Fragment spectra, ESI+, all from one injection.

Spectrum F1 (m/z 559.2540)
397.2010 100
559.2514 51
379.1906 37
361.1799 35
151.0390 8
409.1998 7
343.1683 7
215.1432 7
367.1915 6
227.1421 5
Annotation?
Ion formula C30H39O10+; adduct and structure open. (p = 0.99). Retention 249 s.
Peak formulas, by exact mass: m/z 559.2514 C30H39O10+ (precursor); m/z 409.1998 C25H29O5+ (loss of C5H10O5); m/z 397.2010 C24H29O5+ (loss of C6H10O5); m/z 379.1906 C24H27O4+ (loss of C6H12O6); m/z 367.1915 C23H27O4+ (loss of C7H12O6); m/z 361.1799 C24H25O3+ (loss of C6H14O7); m/z 227.1421 C16H19O+; m/z 215.1432 C15H19O+; m/z 151.0390 C8H7O3+

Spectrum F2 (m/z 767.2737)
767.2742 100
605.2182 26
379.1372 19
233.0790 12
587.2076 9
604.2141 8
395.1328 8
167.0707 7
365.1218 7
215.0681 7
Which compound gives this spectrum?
Ion C34H48NaO18+, likely [M+Na]+ of C34H48O18; structure open. (p = 0.95). Retention 250 s.
Possible structures for C34H48O18 [M+Na]+ (probability): 20% COc1cc(C=CCO)cc(OC)c1OC(COC1OC(CO)C(O)C(O)C1O)Cc1cc(OC)c(OC2OC(CO)C(O)C(O)C2O)c(OC)c1; 9% COc1cc(CC2COC(c3cc(OC)c(OC4OC(CO)C(O)C(O)C4O)c(OC)c3)C2CO)cc(OC)c1OC1OC(CO)C(O)C(O)C1O; 71% other
Peak formulas, by exact mass: m/z 767.2742 C34H48NaO18+ (precursor); m/z 605.2182 C28H38NaO13+ (loss of C6H10O5); m/z 604.2141 C28H37NaO13+•; m/z 587.2076 C28H36NaO12+ (loss of C6H12O6); m/z 233.0790 C11H14NaO4+; m/z 215.0681 C11H12NaO3+; m/z 167.0707 C9H11O3+

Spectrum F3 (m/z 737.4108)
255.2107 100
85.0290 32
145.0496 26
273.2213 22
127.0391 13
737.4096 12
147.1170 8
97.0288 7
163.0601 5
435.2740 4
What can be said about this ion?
Ion formula C39H61O13+; adduct and structure open. (p = 0.98). Retention 254 s.
Peak formulas, by exact mass: m/z 737.4096 C39H61O13+ (precursor); m/z 273.2213 C19H29O+; m/z 255.2107 C19H27+; m/z 163.0601 C6H11O5+; m/z 147.1170 C11H15+; m/z 145.0496 C6H9O4+; m/z 127.0391 C6H7O3+; m/z 97.0288 C5H5O2+; m/z 85.0290 C4H5O2+

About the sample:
Species: Gaultheria procumbens
Mass spectrometer: Orbitrap Fusion
Run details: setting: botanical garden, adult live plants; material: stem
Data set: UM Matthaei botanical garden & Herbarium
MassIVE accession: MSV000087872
